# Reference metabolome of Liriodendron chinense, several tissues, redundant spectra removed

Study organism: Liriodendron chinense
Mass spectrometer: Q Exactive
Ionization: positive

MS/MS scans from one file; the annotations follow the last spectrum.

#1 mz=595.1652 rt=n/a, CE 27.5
strong (>30%): 301.070 [C16H13O6+]
medium (5-30%): 73.029 [C3H5O2+] 85.029 [C4H5O2+]
weak (<5%): 69.034 [C4H5O+] 97.029 [C5H5O2+] 167.034 [C8H7O4+] 258.052 286.047 302.074
#2 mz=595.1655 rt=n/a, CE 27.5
strong (>30%): 317.065 [C16H13O7+]
medium (5-30%): 71.050 [C4H7O+] 85.029 [C4H5O2+] 97.029 [C5H5O2+] 129.055 [C6H9O3+] 181.050 301.071 [C16H13O6+] 416.145
weak (<5%): 57.034 [C3H5O+] 69.034 [C4H5O+] 73.029 [C3H5O2+] 81.034 95.050 115.039 [C5H7O3+] 137.023 [C7H5O3+] 167.070 243.065 [C14H11O4+] 329.066 359.076 383.078 413.086 449.108 [C21H21O11+ (loss of C6H10O4)]
#3 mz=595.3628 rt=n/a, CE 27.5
strong (>30%): 81.071 [C6H9+] 91.055 [C7H7+] 93.070 [C7H9+] 95.086 [C7H11+] 105.070 [C8H9+] 107.086 [C8H11+] 115.039 [C5H7O3+] 119.086 [C9H11+] 131.086 [C10H11+] 143.085 [C11H11+] 145.101 [C11H13+] 155.086 [C12H11+] 157.101 [C12H13+] 159.117 [C12H15+] 171.117 [C13H15+] 183.117 [C14H15+] 197.132 [C15H17+] 199.148 [C15H19+] 397.289 [C30H37+ (loss of C6H14O7)] 535.341 595.363 [precursor]
medium (5-30%): 185.133 [C14H17+]
#4 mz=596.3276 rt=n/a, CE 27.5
strong (>30%): 55.055 [C4H7+] 67.055 [C5H7+] 79.055 [C6H7+] 81.071 [C6H9+] 97.102 [C7H13+] 109.102 [C8H13+] 125.096 [C8H13O+] 173.117 [C9H17O3+] 229.143 [C12H21O4+] 301.165 [C15H25O6+]
medium (5-30%): 57.034 [C3H5O+] 81.034 [C5H5O+] 83.086 [C6H11+] 85.029 [C4H5O2+] 91.055 [C7H7+] 93.070 [C7H9+] 103.039 [C4H7O3+] 107.086 [C8H11+] 163.112 [C11H15O+] 227.128 [C12H19O4+] 257.139 [C13H21O5+] 283.154 [C15H23O5+]
#5 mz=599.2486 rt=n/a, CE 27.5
strong (>30%): 167.070 [C9H11O3+]
medium (5-30%): 137.060 [C8H9O2+] 168.073
weak (<5%): 67.055 79.055 81.034 123.044 [C7H7O2+] 193.086 [C11H13O3+] 211.097
#6 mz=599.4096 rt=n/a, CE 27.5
strong (>30%): 91.055 [C7H7+] 93.070 [C7H9+] 105.070 [C8H9+] 107.086 [C8H11+] 119.086 [C9H11+] 121.101 [C9H13+] 133.101 [C10H13+] 145.101 [C11H13+] 157.101 [C12H13+] 167.107 [C10H15O2+] 221.154 [C14H21O2+] 233.153 [C15H21O2+] 599.409 [precursor]
medium (5-30%): 67.055 [C5H7+] 79.055 [C6H7+] 81.071 [C6H9+] 95.086 [C7H11+] 123.081 [C8H11O+] 131.086 [C10H11+] 151.075 [C9H11O2+] 159.117 [C12H15+] 581.397
#7 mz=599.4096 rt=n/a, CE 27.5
strong (>30%): 93.070 [C7H9+] 105.070 [C8H9+] 119.086 [C9H11+] 165.091 [C10H13O2+] 221.154 [C14H21O2+] 599.409 [precursor]
medium (5-30%): 79.055 [C6H7+] 81.071 [C6H9+] 91.055 [C7H7+] 95.086 [C7H11+] 107.086 [C8H11+] 121.101 [C9H13+] 123.081 [C8H11O+] 131.086 [C10H11+] 133.101 [C10H13+] 135.081 [C9H11O+] 145.101 [C11H13+] 147.080 [C10H11O+] 157.101 [C12H13+] 171.117 [C13H15+] 203.143 [C14H19O+] 247.170 [C16H23O2+]
#8 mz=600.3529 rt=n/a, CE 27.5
strong (>30%): 89.060 105.070 [C8H9+] 133.086 143.086 [C11H11+] 157.101 [C12H13+] 168.094 [C13H12+•] 183.117 [C14H15+] 199.148 [C15H19+] 217.159 [C15H21O+] 229.122 [C15H17O2+]
medium (5-30%): 81.071 [C6H9+] 91.055 [C7H7+] 93.070 [C7H9+] 95.086 [C7H11+] 107.086 [C8H11+] 119.086 [C9H11+] 129.070 [C10H9+] 131.086 [C10H11+] 142.077 [C11H10+•] 145.101 [C11H13+] 155.085 [C12H11+] 161.097 [C11H13O+]
#9 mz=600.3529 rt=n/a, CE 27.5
strong (>30%): 81.071 [C6H9+] 91.055 [C7H7+] 93.071 [C7H9+] 95.086 [C7H11+] 105.070 [C8H9+] 107.086 [C8H11+] 119.086 [C9H11+] 121.101 [C9H13+] 123.080 [C8H11O+] 131.086 [C10H11+] 143.086 [C11H11+] 145.101 [C11H13+] 157.101 [C12H13+] 159.117 [C12H15+] 167.107 [C10H15O2+] 183.117 [C14H15+] 199.148 [C15H19+] 217.159 [C15H21O+] 221.153 [C14H21O2+] 229.122 [C15H17O2+]
medium (5-30%): 95.050 [C6H7O+] 133.101 [C10H13+]
#10 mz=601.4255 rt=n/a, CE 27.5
strong (>30%): 67.055 [C5H7+] 79.055 [C6H7+] 81.071 [C6H9+] 91.055 [C7H7+] 93.070 [C7H9+] 95.086 [C7H11+] 105.070 [C8H9+] 107.086 [C8H11+] 109.102 [C8H13+] 119.086 [C9H11+] 121.101 [C9H13+] 131.086 [C10H11+] 133.101 [C10H13+] 143.086 [C11H11+] 145.101 [C11H13+] 157.101 [C12H13+] 159.117 [C12H15+] 167.107 [C10H15O2+] 171.117 [C13H15+] 221.154 [C14H21O2+] 233.154 [C15H21O2+] 601.419 [precursor]
#11 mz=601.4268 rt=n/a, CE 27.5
strong (>30%): 67.055 [C5H7+] 79.055 [C6H7+] 81.034 [C5H5O+] 81.071 [C6H9+] 91.055 [C7H7+] 93.070 [C7H9+] 95.086 [C7H11+] 105.070 [C8H9+] 107.086 [C8H11+] 109.101 [C8H13+] 119.086 [C9H11+] 121.101 [C9H13+] 131.086 [C10H11+] 133.101 [C10H13+] 143.086 [C11H11+] 145.101 [C11H13+] 157.101 [C12H13+] 159.117 [C12H15+] 167.107 [C10H15O2+] 169.101 [C13H13+] 221.154 [C14H21O2+] 271.132
#12 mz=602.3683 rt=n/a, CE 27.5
strong (>30%): 79.055 [C6H7+] 81.070 [C6H9+] 91.055 [C7H7+] 93.070 [C7H9+] 95.086 [C7H11+] 105.070 [C8H9+] 107.086 [C8H11+] 119.086 [C9H11+] 121.101 [C9H13+] 131.085 [C10H11+] 135.117 [C10H15+] 143.085 [C11H11+] 145.101 [C11H13+] 157.101 [C12H13+] 159.117 [C12H15+] 169.101 [C13H13+]
medium (5-30%): 67.055 [C5H7+] 70.015 109.102 [C8H13+] 147.117 [C11H15+] 155.086 [C12H11+] 207.117 [C16H15+]
#13 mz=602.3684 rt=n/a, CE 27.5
strong (>30%): 67.055 [C5H7+] 79.055 [C6H7+] 81.070 [C6H9+] 91.055 [C7H7+] 93.070 [C7H9+] 95.086 [C7H11+] 105.070 [C8H9+] 107.086 [C8H11+] 119.086 [C9H11+] 121.101 [C9H13+] 131.086 [C10H11+] 133.101 [C10H13+] 135.117 [C10H15+] 143.086 [C11H11+] 145.101 [C11H13+] 155.086 [C12H11+] 157.101 [C12H13+] 159.117 [C12H15+] 169.101 [C13H13+] 171.117 [C13H15+] 175.112 [C12H15O+] 183.117 [C14H15+]
#14 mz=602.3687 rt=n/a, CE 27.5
strong (>30%): 67.055 [C5H7+] 79.055 [C6H7+] 81.070 [C6H9+] 91.055 [C7H7+] 93.070 [C7H9+] 95.086 [C7H11+] 105.070 [C8H9+] 107.086 [C8H11+] 119.086 [C9H11+] 121.101 [C9H13+] 131.086 [C10H11+] 135.117 [C10H15+] 142.078 [C11H10+•] 143.086 [C11H11+] 145.101 [C11H13+] 155.085 [C12H11+] 157.101 [C12H13+] 159.117 [C12H15+] 169.101 [C13H13+] 171.117 [C13H15+] 183.117 [C14H15+] 207.117 [C16H15+]
#15 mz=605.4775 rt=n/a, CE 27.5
strong (>30%): 55.019 [C3H3O+] 55.055 [C4H7+] 57.071 [C4H9+] 67.055 [C5H7+] 69.071 [C5H9+] 71.086 [C5H11+] 79.055 [C6H7+] 81.071 [C6H9+] 91.055 [C7H7+] 93.070 [C7H9+] 95.086 [C7H11+] 97.065 [C6H9O+] 105.070 [C8H9+] 107.050 [C7H7O+] 107.086 [C8H11+] 119.086 [C9H11+] 145.101 [C11H13+] 149.096 [C10H13O+] 275.200 [C18H27O2+] 313.273 [C19H37O3+] 349.238 [C21H33O4+] 587.467 [C37H63O5+ (loss of H2O)]
#16 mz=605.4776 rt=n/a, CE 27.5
strong (>30%): 55.055 [C4H7+] 57.071 [C4H9+] 67.055 [C5H7+] 69.071 [C5H9+] 71.086 [C5H11+] 79.055 [C6H7+] 81.071 [C6H9+] 91.055 [C7H7+] 93.070 [C7H9+] 95.086 [C7H11+] 105.070 [C8H9+] 107.086 [C8H11+] 109.102 [C8H13+] 119.086 [C9H11+] 275.201 [C18H27O2+] 313.274 [C19H37O3+] 349.237 [C21H33O4+] 587.468 [C37H63O5+ (loss of H2O)] 605.484 [precursor]
medium (5-30%): 83.086 [C6H11+] 133.101 [C10H13+] 149.096 [C10H13O+]
#17 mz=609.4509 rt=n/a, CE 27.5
strong (>30%): 609.451 [precursor]
medium (5-30%): 55.055 [C4H7+] 67.055 [C5H7+] 69.071 [C5H9+] 79.055 [C6H7+] 81.071 [C6H9+] 91.055 [C7H7+] 93.070 [C7H9+] 95.086 [C7H11+] 105.070 [C8H9+] 119.086 [C9H11+] 131.086 [C10H11+] 143.085 [C11H11+] 145.101 [C11H13+] 155.085 [C12H11+] 157.101 [C12H13+] 169.101 [C13H13+] 171.117 [C13H15+] 183.117 [C14H15+] 197.132 [C15H17+] 517.404 [C36H53O2+ (loss of C3H8O3)] 591.440 [C39H59O4+ (loss of H2O)]
#18 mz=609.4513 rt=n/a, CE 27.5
strong (>30%): 609.452 [precursor]
medium (5-30%): 55.055 [C4H7+] 67.055 [C5H7+] 69.071 [C5H9+] 79.055 [C6H7+] 81.071 [C6H9+] 91.055 [C7H7+] 93.070 [C7H9+] 95.086 [C7H11+] 105.070 [C8H9+] 107.086 [C8H11+] 119.086 [C9H11+] 131.086 [C10H11+] 133.101 [C10H13+] 143.086 [C11H11+] 145.101 [C11H13+] 155.086 [C12H11+] 157.101 [C12H13+] 169.101 [C13H13+] 171.117 [C13H15+] 183.117 [C14H15+] 185.132 [C14H17+]
#19 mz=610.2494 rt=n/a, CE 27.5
strong (>30%): 137.060 [C8H9O2+] 151.075 [C9H11O2+] 203.107 [C13H15O2+] 327.159 [C20H23O4+]
medium (5-30%): 81.034 [C5H5O+] 85.029 [C4H5O2+] 87.008 [C3H3O3+] 91.055 [C7H7+] 97.029 [C5H5O2+] 105.019 [C3H5O4+] 105.070 [C8H9+] 119.049 [C8H7O+] 127.039 [C6H7O3+] 133.065 [C9H9O+] 143.086 [C11H11+] 151.039 [C8H7O3+] 153.054 [C8H9O3+] 165.091 [C10H13O2+] 171.080 [C12H11O+] 188.083 [C12H12O2+•] 221.117 [C13H17O3+] 345.170 [C20H25O5+]
#20 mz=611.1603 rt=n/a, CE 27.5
strong (>30%): 317.065 [C16H13O7+]
medium (5-30%): 73.029 [C3H5O2+] 85.029 [C4H5O2+]
weak (<5%): 69.034 97.029 115.039 137.023 167.034 243.065 274.047
#21 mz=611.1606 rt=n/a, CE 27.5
strong (>30%): 317.066 [C16H13O7+]
medium (5-30%): 73.029 [C3H5O2+] 85.029 [C4H5O2+]
weak (<5%): 69.034 97.029 115.039 167.034 243.065 274.047 302.042
#22 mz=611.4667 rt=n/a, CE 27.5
strong (>30%): 67.055 [C5H7+] 79.055 [C6H7+] 81.071 [C6H9+] 93.070 [C7H9+] 95.086 [C7H11+] 611.467 [precursor]
medium (5-30%): 55.055 [C4H7+] 69.071 [C5H9+] 91.055 [C7H7+] 105.070 [C8H9+] 107.086 [C8H11+] 109.102 [C8H13+] 119.086 [C9H11+] 121.101 [C9H13+] 131.086 [C10H11+] 133.101 [C10H13+] 143.086 [C11H11+] 145.101 [C11H13+] 147.117 [C11H15+] 159.117 [C12H15+] 259.206 [C18H27O+] 335.258 [C21H35O3+]
#23 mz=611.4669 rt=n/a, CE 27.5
strong (>30%): 611.467 [precursor]
medium (5-30%): 55.055 [C4H7+] 67.055 [C5H7+] 69.071 [C5H9+] 79.055 [C6H7+] 81.071 [C6H9+] 91.055 [C7H7+] 93.071 [C7H9+] 95.086 [C7H11+] 105.070 [C8H9+] 107.086 [C8H11+] 117.070 [C9H9+] 119.086 [C9H11+] 129.070 [C10H9+] 131.086 [C10H11+] 143.086 [C11H11+] 145.101 [C11H13+] 157.101 [C12H13+] 159.117 [C12H15+] 171.117 [C13H15+] 519.419 [C36H55O2+ (loss of C3H8O3)] 593.457 [C39H61O4+ (loss of H2O)]
#24 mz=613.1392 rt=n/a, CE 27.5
strong (>30%): 319.045 [C15H11O8+]
medium (5-30%): 70.066 73.029 [C3H5O2+] 85.029 [C4H5O2+] 97.029 [C5H5O2+] 303.050 [C15H11O7+]
weak (<5%): 57.034 61.029 69.034 72.082 127.039 133.049 137.023 [C7H5O3+] 145.049 153.018 169.013 169.134 245.044 273.039 301.034 314.208 320.048
#25 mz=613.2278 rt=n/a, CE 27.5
strong (>30%): 131.049 [C9H7O+] 137.060 [C8H9O2+] 151.039 [C8H7O3+] 181.050 [C9H9O4+] 191.070 [C11H11O3+]
medium (5-30%): 85.029 91.055 95.050 97.065 103.055 [C8H7+] 148.052 [C9H8O2+•] 163.075 [C10H11O2+] 165.054 [C9H9O3+] 167.070 [C9H11O3+] 175.076 [C11H11O2+] 208.073 225.075 [C11H13O5+] 233.117 234.120 263.091 [C14H15O5+] 355.118 [C20H19O6+] 387.144 [C21H23O7+]

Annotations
1 (595.1652): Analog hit: Yuankanin | COc1cc(OC2OC(COC3OCC(O)C(O)C3O)C(O)C(O)C2O)c2c(=O)cc(-c3ccc(O)cc3)oc2c1 | [M+H]+ | delta +15.9949 | +O. 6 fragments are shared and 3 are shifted. Likely C27H30O15, observed as [M+H]+. Suggests an extra oxygen (hydroxylated or oxidized form).
2 (595.1655): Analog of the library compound (COc1cc(O)c2c(=O)c(OC3OC(CO)C(O)C3OC3OC(C)C(O)C(O)C3O)c(-c3ccc(O)cc3)oc2c1); mass difference +15.9949, +O. 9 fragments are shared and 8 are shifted. That gives C27H30O15 ([M+H]+). The link is tentative.
3 (595.3628): Ion formula probably C36H51O7+.
4 (596.3276): Likely formula C27H46O13 ([M+NH4]+, ion C27H50NO13+).
5 (599.2486): Ion formula C32H39O11+; adduct and structure open.
6 (599.4096): Ion formula C40H55O4+; adduct and structure open. (p = 0.94)
7 (599.4096): Ion formula C40H55O4+; adduct and structure open. (p = 0.96)
8 (600.3529): Likely formula C34H46O8 ([M+NH4]+, ion C34H50NO8+).
9 (600.3529): Likely formula C34H46O8 ([M+NH4]+, ion C34H50NO8+).
10 (601.4255): Ion formula C40H57O4+; adduct and structure open. (p = 0.99)
11 (601.4268): Ion formula C40H57O4+; adduct and structure open. Likely class: Prenol lipids.
12 (602.3683): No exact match. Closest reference: a known compound, CC(=O)OC1CC(O)C2(C)C(CC(OC(C)=O)C3(C)C2CCC2(C)C(c4ccoc4)C(=O)C4OC423)C1(C)C ([M+NH4]+ 546.3061), shifted by +56.0626 (+C4H8). (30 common, 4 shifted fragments) Likely C34H48O8, observed as [M+NH4]+. The formula is firmer than the structure.
13 (602.3684): Likely formula C34H48O8 ([M+NH4]+, ion C34H52NO8+).
14 (602.3687): Likely formula C34H48O8 ([M+NH4]+, ion C34H52NO8+).
15 (605.4775): Ion formula C37H65O6+; adduct and structure open. (p = 0.94)
16 (605.4776): Ion formula C37H65O6+; adduct and structure open. (p = 0.94)
17 (609.4509): Ion formula C39H61O5+; adduct and structure open.
18 (609.4513): Ion formula C39H61O5+; adduct and structure open.
19 (610.2494): Likely formula C29H36O13 ([M+NH4]+, ion C29H40NO13+).
20 (611.1603): Ion formula C27H31O16+; adduct and structure open.
21 (611.1606): Ion formula C27H31O16+; adduct and structure open. (p = 1.00)
22 (611.4667): Ion formula C39H63O5+; adduct and structure open. (p = 0.99)
23 (611.4669): Ion formula C39H63O5+; adduct and structure open. (p = 0.99)
24 (613.1392): Ion formula C26H29O17+; adduct and structure open.
25 (613.2278): Level 3: related to the [M+H]+ ion of HDPP-syringaresinol, COc1cc(C(=O)C(CO)Oc2c(OC)cc(C3OCC4C(c5cc(OC)c(O)c(OC)c5)OCC34)cc2OC)cc(OC)c1O, with -CH2O (-30.0106 Da). (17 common, 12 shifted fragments) Ion C32H37O12+, neutral C32H36O12. The scaffold is a hypothesis.
